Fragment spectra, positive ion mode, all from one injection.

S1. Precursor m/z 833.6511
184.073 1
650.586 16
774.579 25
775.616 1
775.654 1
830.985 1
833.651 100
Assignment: [M+Na]+ of SM 42:3;O2, C47H91N2O6P. Retention 7.4 min.

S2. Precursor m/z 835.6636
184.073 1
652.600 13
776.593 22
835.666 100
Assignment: [M+Na]+ of SM 42:2;O2, C47H93N2O6P. Retention 8.0 min.

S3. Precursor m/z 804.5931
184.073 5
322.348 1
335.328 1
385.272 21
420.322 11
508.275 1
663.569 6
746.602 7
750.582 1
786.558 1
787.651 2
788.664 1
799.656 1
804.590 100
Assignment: Composition C47H83NO7P+; not identified further. Retention 7.8 min.

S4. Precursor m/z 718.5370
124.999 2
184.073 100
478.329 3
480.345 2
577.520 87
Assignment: Composition C39H77NO8P+; not identified further. Likely class: Glycerophospholipids. Retention 6.9 min.

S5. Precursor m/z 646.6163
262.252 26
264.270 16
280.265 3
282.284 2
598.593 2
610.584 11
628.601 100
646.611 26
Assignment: [M+H]+ of Cer 42:3;O2, C42H79NO3. Retention 8.2 min.

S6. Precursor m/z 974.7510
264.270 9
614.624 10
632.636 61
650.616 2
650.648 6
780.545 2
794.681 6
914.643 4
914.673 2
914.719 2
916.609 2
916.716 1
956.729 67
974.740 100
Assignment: C54H103NO13, [M+H]+: Hex2Cer 18:1;O2/24:0 or an isomer (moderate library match). Retention 8.2 min.

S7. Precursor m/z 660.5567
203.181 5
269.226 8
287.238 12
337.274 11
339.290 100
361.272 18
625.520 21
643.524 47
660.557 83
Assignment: diacylglycerol; DG 18:1_20:4; C41H70O5; [M+NH4]+. Retention 7.7 min.

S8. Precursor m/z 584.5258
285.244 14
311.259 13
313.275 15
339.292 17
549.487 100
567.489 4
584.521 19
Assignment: C35H70NO5+; most likely C35H66O5 as [M+NH4]+. No structure assigned. Likely class: Glycerolipids. Retention 7.6 min.

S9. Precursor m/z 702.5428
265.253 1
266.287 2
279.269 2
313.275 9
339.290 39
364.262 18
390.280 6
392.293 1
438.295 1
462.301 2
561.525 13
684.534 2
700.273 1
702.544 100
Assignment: C39H77NO7P+; most likely C39H76NO7P as [M+H]+. No structure assigned. Likely class: Glycerophospholipids. Retention 7.2 min.

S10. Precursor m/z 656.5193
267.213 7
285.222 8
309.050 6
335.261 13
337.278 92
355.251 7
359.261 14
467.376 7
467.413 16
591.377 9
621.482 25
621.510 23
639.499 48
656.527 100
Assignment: Composition C41H70NO5+; not identified further. Likely class: Glycerolipids. Retention 7.0 min.

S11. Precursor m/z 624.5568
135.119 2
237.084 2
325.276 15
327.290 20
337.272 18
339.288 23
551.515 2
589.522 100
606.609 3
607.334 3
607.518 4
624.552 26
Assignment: Level 3: DG 35:2 | C38H70O5 | [M+NH4]+. Only the total of carbons and double bonds is known. Retention 7.9 min.

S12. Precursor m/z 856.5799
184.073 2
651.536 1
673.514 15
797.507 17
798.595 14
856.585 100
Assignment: C48H84NNaO8P+; most likely C48H84NO8P as [M+Na]+. No structure assigned. Likely class: Glycerophospholipids. Retention 6.9 min.

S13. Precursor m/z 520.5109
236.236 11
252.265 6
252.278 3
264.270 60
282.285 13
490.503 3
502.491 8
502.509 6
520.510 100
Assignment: Composition C34H66NO2+; not identified further. Likely class: Sphingolipids. Retention 6.9 min.

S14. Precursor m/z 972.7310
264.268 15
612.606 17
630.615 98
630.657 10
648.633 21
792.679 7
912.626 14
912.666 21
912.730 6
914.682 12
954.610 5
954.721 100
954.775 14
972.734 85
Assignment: Level 3: C54H101NO13 | [M+H]+ | Hex2Cer 18:1;O2/24:1 or isomer. Retention 7.7 min.

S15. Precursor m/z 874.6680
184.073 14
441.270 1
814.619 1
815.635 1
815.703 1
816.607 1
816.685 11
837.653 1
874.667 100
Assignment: Lipid: PC O-44:7 (C52H92NO7P, [M+H]+). Retention 7.7 min.

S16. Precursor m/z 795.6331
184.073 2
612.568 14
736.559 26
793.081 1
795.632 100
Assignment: C44H89N2NaO6P+; most likely C44H89N2O6P as [M+Na]+. No structure assigned. Likely class: Sphingolipids. Retention 7.6 min.

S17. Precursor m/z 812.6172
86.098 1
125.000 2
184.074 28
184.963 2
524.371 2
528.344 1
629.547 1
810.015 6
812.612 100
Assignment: PC 38:3, C46H86NO8P, [M+H]+; phosphatidylcholine by its class-specific fragments. Sum composition; the individual chains are not resolved. Retention 7.2 min.

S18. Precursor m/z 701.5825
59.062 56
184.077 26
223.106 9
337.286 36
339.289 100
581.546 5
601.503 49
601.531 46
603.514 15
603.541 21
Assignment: Composition C43H77N2O5+; not identified further. This ion alone may not settle the call. Retention 7.7 min.

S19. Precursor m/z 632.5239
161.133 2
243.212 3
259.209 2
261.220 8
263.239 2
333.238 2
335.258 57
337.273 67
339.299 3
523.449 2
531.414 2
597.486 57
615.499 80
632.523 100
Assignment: Head-group and chain ions give diacylglycerol: DG 18:2_18:3, C39H66O5, [M+NH4]+. Chain lengths come from the fragments; sn-positions and double-bond positions are open. Retention 7.0 min.

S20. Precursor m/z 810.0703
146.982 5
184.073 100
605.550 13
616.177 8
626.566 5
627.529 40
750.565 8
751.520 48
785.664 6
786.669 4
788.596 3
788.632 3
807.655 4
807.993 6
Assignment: Not annotated. Retention 7.4 min.

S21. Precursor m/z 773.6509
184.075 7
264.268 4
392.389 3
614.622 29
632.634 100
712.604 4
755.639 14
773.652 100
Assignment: Composition C44H90N2O6P+; not identified further. Likely class: Organic phosphoric acids and derivatives. Retention 8.3 min.

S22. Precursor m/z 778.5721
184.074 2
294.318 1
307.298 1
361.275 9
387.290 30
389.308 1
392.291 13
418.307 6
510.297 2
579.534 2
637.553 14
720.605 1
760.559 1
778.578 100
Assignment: Composition C45H81NO7P+; not identified further. Likely class: Glycerophospholipids. Retention 7.4 min.

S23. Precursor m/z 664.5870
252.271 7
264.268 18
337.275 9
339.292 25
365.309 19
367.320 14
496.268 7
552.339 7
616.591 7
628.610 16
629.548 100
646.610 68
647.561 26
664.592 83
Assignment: Composition C41H78NO5+; not identified further. Likely class: Glycerolipids. Retention 8.3 min.

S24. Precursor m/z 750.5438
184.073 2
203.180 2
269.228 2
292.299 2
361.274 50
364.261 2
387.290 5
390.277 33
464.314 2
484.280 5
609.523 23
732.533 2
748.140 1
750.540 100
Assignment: C43H77NO7P+; most likely C43H76NO7P as [M+H]+. No structure assigned. Likely class: Glycerophospholipids. Retention 6.9 min.

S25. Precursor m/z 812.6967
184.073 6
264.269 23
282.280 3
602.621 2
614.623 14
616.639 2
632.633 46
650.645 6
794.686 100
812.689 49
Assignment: C48H94NO8+; most likely C48H93NO8 as [M+H]+. No structure assigned. Likely class: Sphingolipids. Retention 8.5 min.

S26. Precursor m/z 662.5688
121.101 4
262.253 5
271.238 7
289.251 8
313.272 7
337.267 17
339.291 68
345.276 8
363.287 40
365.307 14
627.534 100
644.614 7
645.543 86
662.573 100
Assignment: C41H76NO5+; most likely C41H72O5 as [M+NH4]+. No structure assigned. Likely class: Glycerolipids. Retention 7.9 min.

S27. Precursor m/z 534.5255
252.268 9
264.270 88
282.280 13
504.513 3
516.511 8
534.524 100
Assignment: Composition C35H68NO2+; not identified further. Likely class: Sphingolipids. Retention 7.2 min.

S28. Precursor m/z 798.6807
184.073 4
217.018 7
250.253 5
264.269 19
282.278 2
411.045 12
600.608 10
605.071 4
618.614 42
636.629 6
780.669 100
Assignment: C47H92NO8+; most likely C47H91NO8 as [M+H]+. No structure assigned. Likely class: Sphingolipids. Retention 8.2 min.

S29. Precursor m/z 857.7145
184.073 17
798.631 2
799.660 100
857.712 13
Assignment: No annotation. Retention 7.6 min.

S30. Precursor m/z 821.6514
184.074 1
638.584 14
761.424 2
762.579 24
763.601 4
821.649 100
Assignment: C46H91N2NaO6P+; most likely C46H91N2O6P as [M+Na]+. No structure assigned. Likely class: Sphingolipids. Retention 7.7 min.

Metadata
Organism: Homo sapiens
Sample metadata: method: QTOF positive mode; treatment: electroconvulsive therapy; clinical group: treatment-resistant depression; material: blood plasma; time: about 3 weeks, before tenth ECT
Project: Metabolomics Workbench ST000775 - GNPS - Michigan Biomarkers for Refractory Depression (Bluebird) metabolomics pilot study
